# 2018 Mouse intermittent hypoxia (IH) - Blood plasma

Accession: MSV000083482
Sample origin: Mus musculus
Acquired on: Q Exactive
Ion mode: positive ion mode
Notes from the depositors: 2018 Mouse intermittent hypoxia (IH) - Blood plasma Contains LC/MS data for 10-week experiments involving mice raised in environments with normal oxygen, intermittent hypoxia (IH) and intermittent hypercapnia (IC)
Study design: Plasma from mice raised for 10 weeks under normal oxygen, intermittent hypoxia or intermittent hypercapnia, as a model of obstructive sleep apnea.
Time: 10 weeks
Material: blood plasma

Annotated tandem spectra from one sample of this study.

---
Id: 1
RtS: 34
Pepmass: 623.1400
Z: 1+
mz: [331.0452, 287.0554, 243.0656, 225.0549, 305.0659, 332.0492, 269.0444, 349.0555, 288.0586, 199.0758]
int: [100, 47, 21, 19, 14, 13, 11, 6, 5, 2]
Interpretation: Best formula C31H26O14 as [M+H]+; not identified further.
Peak formulas, by exact mass: 225.0549 C14H9O3+; 243.0656 C14H11O4+; 269.0444 C15H9O5+; 287.0554 C15H11O6+; 305.0659 C15H13O7+; 331.0452 C16H11O8+; 349.0555 C16H13O9+

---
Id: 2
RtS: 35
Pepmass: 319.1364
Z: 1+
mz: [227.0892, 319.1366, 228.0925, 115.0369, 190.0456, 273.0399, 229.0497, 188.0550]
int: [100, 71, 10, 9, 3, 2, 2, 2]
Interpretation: Ion C12H24NaO8+, likely [M+Na]+ of C12H24O8; structure open. Estimated probability 0.93.
Peak formulas, by exact mass: 115.0369 C3H8NaO3+; 227.0892 C9H16NaO5+ (C3H8O3 lost); 319.1366 C12H24NaO8+ (precursor)

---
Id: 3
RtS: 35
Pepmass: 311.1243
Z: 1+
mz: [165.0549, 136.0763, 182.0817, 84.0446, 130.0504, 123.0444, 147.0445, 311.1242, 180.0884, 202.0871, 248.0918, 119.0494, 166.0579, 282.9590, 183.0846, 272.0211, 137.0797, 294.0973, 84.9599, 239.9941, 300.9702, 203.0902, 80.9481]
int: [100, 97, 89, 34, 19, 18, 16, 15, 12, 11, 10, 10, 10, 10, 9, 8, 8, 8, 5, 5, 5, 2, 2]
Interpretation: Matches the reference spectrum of Glutamyltyrosine. Formula C14H18N2O6, ion [M+H]+, structure NC(CCC(=O)NC(Cc1ccc(O)cc1)C(=O)O)C(=O)O.
Peak formulas, by exact mass: 84.0446 C4H6NO+; 119.0494 C8H7O+; 123.0444 C7H7O2+; 130.0504 C5H8NO3+; 136.0763 C8H10NO+ tyrosine immonium; 147.0445 C9H7O2+; 165.0549 C9H9O3+; 182.0817 C9H12NO3+; 202.0871 C12H12NO2+; 248.0918 C13H14NO4+ (CH5NO2 lost); 294.0973 C14H16NO6+ (NH3 lost); 311.1242 C14H19N2O6+ (precursor)

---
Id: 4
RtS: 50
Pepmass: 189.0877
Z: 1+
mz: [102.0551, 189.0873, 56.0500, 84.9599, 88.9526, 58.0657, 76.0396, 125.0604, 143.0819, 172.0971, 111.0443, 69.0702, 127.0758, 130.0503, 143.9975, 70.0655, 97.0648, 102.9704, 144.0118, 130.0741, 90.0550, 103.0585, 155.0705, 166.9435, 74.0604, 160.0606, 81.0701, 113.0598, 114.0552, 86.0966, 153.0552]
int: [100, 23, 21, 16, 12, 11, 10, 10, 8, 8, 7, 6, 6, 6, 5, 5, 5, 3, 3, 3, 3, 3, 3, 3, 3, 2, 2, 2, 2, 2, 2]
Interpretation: The ion is C7H13N2O4+. Likely class: Carboxylic acids and derivatives. Estimated probability 0.97.
Peak formulas, by exact mass: 56.0500 C3H6N+; 58.0657 C3H8N+; 69.0702 C5H9+; 70.0655 C4H8N+; 76.0396 C2H6NO2+; 97.0648 C6H9O+ (CH4N2O3 lost); 102.0551 C4H8NO2+ (C3H5NO2 lost); 111.0443 C6H7O2+ (CH6N2O2 lost); 130.0503 C5H8NO3+ (C2H5NO lost); 143.0819 C6H11N2O2+ (CH2O2 lost); 189.0873 C7H13N2O4+ (precursor)

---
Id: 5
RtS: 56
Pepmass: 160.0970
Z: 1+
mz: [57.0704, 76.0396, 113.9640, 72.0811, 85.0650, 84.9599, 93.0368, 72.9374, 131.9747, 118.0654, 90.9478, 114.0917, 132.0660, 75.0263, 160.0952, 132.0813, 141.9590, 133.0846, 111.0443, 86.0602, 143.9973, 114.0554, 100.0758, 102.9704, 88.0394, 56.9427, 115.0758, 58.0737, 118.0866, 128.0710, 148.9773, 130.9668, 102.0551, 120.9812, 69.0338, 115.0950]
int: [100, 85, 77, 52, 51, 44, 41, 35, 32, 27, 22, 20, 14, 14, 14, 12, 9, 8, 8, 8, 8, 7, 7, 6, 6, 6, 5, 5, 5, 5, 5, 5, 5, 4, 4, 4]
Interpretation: Ion C7H14NO3+, likely [M+H]+ of C7H13NO3; structure open. Likely class: Carboxylic acids and derivatives. Estimated probability 0.99.
Peak formulas, by exact mass: 57.0704 C4H9+; 69.0338 C4H5O+ (C3H9NO2 lost); 72.0811 C4H10N+ (C3H4O3 lost); 76.0396 C2H6NO2+ (C5H8O lost); 85.0650 C5H9O+ (C2H5NO2 lost); 86.0602 C4H8NO+ (C3H6O2 lost); 88.0394 C3H6NO2+ (C4H8O lost); 100.0758 C5H10NO+ (C2H4O2 lost); 102.0551 C4H8NO2+ (C3H6O lost); 111.0443 C6H7O2+ (CH7NO lost); 114.0554 C5H8NO2+ (C2H6O lost); 114.0917 C6H12NO+ (CH2O2 lost); 115.0758 C6H11O2+ (CH3NO lost); 118.0866 C5H12NO2+ (C2H2O lost); 128.0710 C6H10NO2+ (CH4O lost); 132.0660 C5H10NO3+ (C2H4 lost)
Ranked candidates for C7H13NO3 [M+H]+: 0.14 Gly-C5:0, CCCCC(=O)NCC(=O)O; 0.09 Isovalerylglycine, CC(C)CC(=O)NCC(=O)O; 0.77 something else

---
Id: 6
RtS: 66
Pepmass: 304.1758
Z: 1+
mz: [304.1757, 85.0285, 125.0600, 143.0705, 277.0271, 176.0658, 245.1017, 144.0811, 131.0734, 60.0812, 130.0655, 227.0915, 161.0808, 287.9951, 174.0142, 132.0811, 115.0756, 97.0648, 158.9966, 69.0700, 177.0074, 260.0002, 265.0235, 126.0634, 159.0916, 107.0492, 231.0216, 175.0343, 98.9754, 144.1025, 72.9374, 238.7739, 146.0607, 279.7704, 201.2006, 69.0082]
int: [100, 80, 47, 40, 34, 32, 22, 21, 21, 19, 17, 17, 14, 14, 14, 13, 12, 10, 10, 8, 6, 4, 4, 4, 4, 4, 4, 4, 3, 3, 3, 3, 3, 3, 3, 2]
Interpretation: Fragments are those of a acylcarnitine. Mass fits CAR 7:1;O2, C14H25NO6, as [M+H]+.
Peak formulas, by exact mass: 60.0812 C3H10N+; 69.0700 C5H9+; 85.0285 C4H5O2+; 97.0648 C6H9O+; 107.0492 C7H7O+; 115.0756 C6H11O2+; 125.0600 C7H9O2+; 130.0655 C9H8N+; 131.0734 C9H9N+•; 132.0811 C9H10N+; 143.0705 C7H11O3+; 144.0811 C10H10N+; 161.0808 C7H13O4+; 227.0915 C11H15O5+ (C3H11NO lost); 245.1017 C11H17O6+ (C3H9N lost); 304.1757 C14H26NO6+ (precursor)

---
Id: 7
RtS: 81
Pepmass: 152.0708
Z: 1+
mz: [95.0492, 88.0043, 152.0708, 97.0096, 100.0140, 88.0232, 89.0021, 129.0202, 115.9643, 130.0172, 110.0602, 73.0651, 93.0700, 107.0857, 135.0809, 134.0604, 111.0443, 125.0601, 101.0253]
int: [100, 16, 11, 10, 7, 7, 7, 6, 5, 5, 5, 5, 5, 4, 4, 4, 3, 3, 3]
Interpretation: The ion is C8H10NO2+. Estimated probability 1.00.
Peak formulas, by exact mass: 93.0700 C7H9+ (CHNO2 lost); 95.0492 C6H7O+ (C2H3NO lost); 110.0602 C6H8NO+ (C2H2O lost); 152.0708 C8H10NO2+ (precursor)

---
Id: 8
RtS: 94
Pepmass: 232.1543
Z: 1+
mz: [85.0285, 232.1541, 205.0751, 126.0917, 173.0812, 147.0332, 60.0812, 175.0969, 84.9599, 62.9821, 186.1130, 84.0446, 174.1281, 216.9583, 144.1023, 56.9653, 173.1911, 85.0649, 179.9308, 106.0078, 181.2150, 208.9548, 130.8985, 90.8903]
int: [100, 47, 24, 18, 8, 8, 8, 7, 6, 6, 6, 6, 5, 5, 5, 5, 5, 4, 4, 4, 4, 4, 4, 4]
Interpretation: [M+H]+ of CAR 4:0, C11H21NO4 (rule-based lipid annotation).
Peak formulas, by exact mass: 60.0812 C3H10N+; 84.0446 C4H6NO+; 85.0285 C4H5O2+; 85.0649 C5H9O+; 126.0917 C7H12NO+; 144.1023 C7H14NO2+ (C4H8O2 lost); 173.0812 C8H13O4+ (C3H9N lost); 175.0969 C8H15O4+ (C3H7N lost); 186.1130 C9H16NO3+ (C2H6O lost); 232.1541 C11H22NO4+ (precursor)

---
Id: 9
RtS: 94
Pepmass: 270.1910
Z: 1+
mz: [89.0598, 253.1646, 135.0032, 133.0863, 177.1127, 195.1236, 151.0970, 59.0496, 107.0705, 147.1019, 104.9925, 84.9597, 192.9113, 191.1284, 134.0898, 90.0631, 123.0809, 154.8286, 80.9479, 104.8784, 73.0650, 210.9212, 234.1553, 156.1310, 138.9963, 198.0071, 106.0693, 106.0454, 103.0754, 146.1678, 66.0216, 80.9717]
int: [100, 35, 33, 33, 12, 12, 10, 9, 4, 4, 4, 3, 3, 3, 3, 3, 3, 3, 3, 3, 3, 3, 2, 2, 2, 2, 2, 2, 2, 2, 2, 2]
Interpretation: Ion C11H28NO6+, likely [M+NH4]+ of C11H24O6; structure open. Likely class: Organooxygen compounds. Estimated probability 0.96.
Peak formulas, by exact mass: 59.0496 C3H7O+; 89.0598 C4H9O2+; 107.0705 C4H11O3+; 133.0863 C6H13O3+; 147.1019 C7H15O3+; 151.0970 C6H15O4+; 177.1127 C8H17O4+ (C3H11NO2 lost); 195.1236 C8H19O5+ (C3H9NO lost); 253.1646 C11H25O6+ (NH3 lost)
Ranked candidates for C11H24O6 [M+NH4]+: 0.10 CC(CO)OCCOCCOCCOCCO (in silico); 0.10 CC(O)COCCOCCOCCOCCO; 0.07 2,5,8,11,14-Pentaoxahexadecan-16-ol, COCCOCCOCCOCCOCCO; 0.73 something else

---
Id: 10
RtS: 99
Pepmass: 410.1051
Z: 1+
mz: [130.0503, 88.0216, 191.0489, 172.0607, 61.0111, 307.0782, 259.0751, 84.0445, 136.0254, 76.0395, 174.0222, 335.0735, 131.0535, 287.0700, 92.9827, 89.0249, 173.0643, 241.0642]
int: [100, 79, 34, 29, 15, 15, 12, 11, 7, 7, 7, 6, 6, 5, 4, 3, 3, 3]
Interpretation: Ion C14H24N3O7S2+, likely [M+H]+ of C14H23N3O7S2; structure open. Likely class: Carboxylic acids and derivatives. Estimated probability 0.99.
Peak formulas, by exact mass: 61.0111 C2H5S+; 76.0395 C2H6NO2+; 84.0445 C4H6NO+; 88.0216 C3H6NS+; 130.0503 C5H8NO3+; 136.0254 C4H10NS2+; 172.0607 C7H10NO4+; 174.0222 C6H8NO3S+; 259.0751 C10H15N2O4S+; 287.0700 C11H15N2O5S+; 307.0782 C11H19N2O4S2+; 335.0735 C12H19N2O5S2+ (C2H5NO2 lost)
Ranked candidates for C14H23N3O7S2 [M+H]+: 0.21 CSCSCC(NC(=O)CCC(NC(C)=O)C(=O)O)C(=O)NCC(=O)O (in silico); 0.08 CSCSCC(NC(=O)C(CCC(=O)O)NC(C)=O)C(=O)NCC(=O)O; 0.71 something else

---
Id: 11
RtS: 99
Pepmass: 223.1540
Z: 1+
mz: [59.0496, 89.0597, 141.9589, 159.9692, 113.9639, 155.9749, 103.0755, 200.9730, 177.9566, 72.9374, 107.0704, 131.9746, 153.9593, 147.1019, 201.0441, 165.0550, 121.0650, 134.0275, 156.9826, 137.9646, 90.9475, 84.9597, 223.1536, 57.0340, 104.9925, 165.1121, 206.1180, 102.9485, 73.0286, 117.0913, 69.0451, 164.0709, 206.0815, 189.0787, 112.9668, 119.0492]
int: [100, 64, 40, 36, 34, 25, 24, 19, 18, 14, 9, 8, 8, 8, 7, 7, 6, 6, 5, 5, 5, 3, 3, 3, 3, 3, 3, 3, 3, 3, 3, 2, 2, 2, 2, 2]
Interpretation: Ion C10H23O5+, likely [M+H]+ of C10H22O5; structure open. Likely class: Organooxygen compounds. Estimated probability 0.99.
Peak formulas, by exact mass: 59.0496 C3H7O+; 89.0597 C4H9O2+; 103.0755 C5H11O2+; 107.0704 C4H11O3+; 121.0650 C8H9O+; 147.1019 C7H15O3+ (C3H8O2 lost); 223.1536 C10H23O5+ (precursor)
Ranked candidates for C10H22O5 [M+H]+: 0.11 Tetraglyme, COCCOCCOCCOCCOC; 0.89 something else

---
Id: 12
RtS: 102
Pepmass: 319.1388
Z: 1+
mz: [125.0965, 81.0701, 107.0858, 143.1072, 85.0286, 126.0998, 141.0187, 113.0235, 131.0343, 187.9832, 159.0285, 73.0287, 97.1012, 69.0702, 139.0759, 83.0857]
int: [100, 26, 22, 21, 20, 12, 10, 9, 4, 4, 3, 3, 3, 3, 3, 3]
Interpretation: The ion is C14H23O8+. Estimated probability 0.99.
Peak formulas, by exact mass: 81.0701 C6H9+; 85.0286 C4H5O2+; 107.0858 C8H11+; 113.0235 C5H5O3+; 125.0965 C8H13O+; 131.0343 C5H7O4+; 141.0187 C6H5O4+; 143.1072 C8H15O2+

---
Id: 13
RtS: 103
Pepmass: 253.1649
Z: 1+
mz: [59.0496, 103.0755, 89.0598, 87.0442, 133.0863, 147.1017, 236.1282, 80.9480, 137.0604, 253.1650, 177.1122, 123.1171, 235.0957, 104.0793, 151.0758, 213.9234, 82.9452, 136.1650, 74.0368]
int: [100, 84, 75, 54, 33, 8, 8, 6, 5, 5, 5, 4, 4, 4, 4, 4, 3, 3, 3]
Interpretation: The ion is C11H25O6+. Estimated probability 1.00.
Peak formulas, by exact mass: 59.0496 C3H7O+; 87.0442 C4H7O2+; 89.0598 C4H9O2+; 103.0755 C5H11O2+; 123.1171 C9H15+; 133.0863 C6H13O3+; 137.0604 C8H9O2+; 147.1017 C7H15O3+; 177.1122 C8H17O4+ (C3H8O2 lost); 253.1650 C11H25O6+ (precursor)

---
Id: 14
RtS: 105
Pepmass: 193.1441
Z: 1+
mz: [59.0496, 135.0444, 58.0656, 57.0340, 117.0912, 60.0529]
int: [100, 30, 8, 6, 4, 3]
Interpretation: Ion C9H21O4+, likely [M+H]+ of C9H20O4; structure open. Likely class: Organooxygen compounds. Estimated probability 0.99.
Peak formulas, by exact mass: 57.0340 C3H5O+; 59.0496 C3H7O+
Ranked candidates for C9H20O4 [M+H]+: 0.18 2-[2-(2-hydroxypropoxy)propoxy]propan-1-ol, CC(O)COC(C)COC(C)CO; 0.18 3-[3-(3-hydroxypropoxy)propoxy]propan-1-ol, OCCCOCCCOCCCO; 0.05 1-[2-(2-hydroxypropoxy)propoxy]propan-2-ol, CC(O)COCC(C)OCC(C)O; 0.59 something else

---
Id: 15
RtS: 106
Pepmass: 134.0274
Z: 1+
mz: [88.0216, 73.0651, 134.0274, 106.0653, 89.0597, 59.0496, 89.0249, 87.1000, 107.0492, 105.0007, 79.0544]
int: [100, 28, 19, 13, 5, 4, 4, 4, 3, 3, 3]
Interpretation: The ion is C4H8NO2S+. Possibly formed in the source. Estimated probability 0.97.
Peak formulas, by exact mass: 59.0496 C3H7O+ (CHNOS lost); 88.0216 C3H6NS+ (CH2O2 lost); 134.0274 C4H8NO2S+ (precursor)

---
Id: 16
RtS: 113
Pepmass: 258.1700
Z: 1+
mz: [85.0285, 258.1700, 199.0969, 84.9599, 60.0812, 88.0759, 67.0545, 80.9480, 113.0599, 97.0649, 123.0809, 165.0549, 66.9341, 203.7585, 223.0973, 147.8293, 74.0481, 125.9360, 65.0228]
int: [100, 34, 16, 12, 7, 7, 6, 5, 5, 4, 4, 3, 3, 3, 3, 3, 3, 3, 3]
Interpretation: Level 3: CAR 6:1 | C13H23NO4 | [M+H]+.
Peak formulas, by exact mass: 60.0812 C3H10N+; 67.0545 C5H7+; 85.0285 C4H5O2+; 88.0759 C4H10NO+; 113.0599 C6H9O2+; 199.0969 C10H15O4+ (C3H9N lost); 258.1700 C13H24NO4+ (precursor)

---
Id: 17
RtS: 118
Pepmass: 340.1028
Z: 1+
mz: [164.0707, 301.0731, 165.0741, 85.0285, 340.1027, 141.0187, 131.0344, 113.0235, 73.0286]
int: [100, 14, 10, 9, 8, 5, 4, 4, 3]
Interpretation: Ion C15H18NO8+, likely [M+H]+ of C15H17NO8; structure open. Likely class: Organooxygen compounds. Estimated probability 0.98.
Peak formulas, by exact mass: 85.0285 C4H5O2+; 113.0235 C5H5O3+; 131.0344 C5H7O4+; 141.0187 C6H5O4+; 164.0707 C9H10NO2+; 340.1027 C15H18NO8+ (precursor)
Ranked candidates for C15H17NO8 [M+H]+: 0.29 O=C1CCc2cc(OC3OC(C(=O)O)C(O)C(O)C3O)ccc2N1; 0.04 C=CC(=O)Nc1ccc(OC2OC(C(=O)O)C(O)C(O)C2O)cc1; 0.04 5-Hydroxy-6-methoxyindole glucuronide, COc1cc2[nH]ccc2cc1OC1OC(C(=O)O)C(O)C(O)C1O; 0.63 something else

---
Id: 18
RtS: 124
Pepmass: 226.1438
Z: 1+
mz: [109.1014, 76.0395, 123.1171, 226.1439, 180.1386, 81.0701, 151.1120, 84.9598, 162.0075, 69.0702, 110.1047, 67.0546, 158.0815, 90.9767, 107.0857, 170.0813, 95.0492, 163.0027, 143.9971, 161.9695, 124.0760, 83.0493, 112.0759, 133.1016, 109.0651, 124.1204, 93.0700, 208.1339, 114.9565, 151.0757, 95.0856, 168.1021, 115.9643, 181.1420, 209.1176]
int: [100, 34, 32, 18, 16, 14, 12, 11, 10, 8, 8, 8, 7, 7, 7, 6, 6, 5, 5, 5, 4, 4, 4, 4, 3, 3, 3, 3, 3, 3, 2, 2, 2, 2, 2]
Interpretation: Ion C12H20NO3+, likely [M+H]+ of C12H19NO3; structure open. Likely class: Carboxylic acids and derivatives. Estimated probability 0.73.
Peak formulas, by exact mass: 67.0546 C5H7+; 69.0702 C5H9+; 76.0395 C2H6NO2+; 81.0701 C6H9+; 83.0493 C5H7O+; 95.0492 C6H7O+; 107.0857 C8H11+; 109.1014 C8H13+; 123.1171 C9H15+; 124.0760 C7H10NO+; 151.1120 C10H15O+ (C2H5NO2 lost); 158.0815 C7H12NO3+ (C5H8 lost); 170.0813 C8H12NO3+ (C4H8 lost); 180.1386 C11H18NO+ (CH2O2 lost); 226.1439 C12H20NO3+ (precursor)
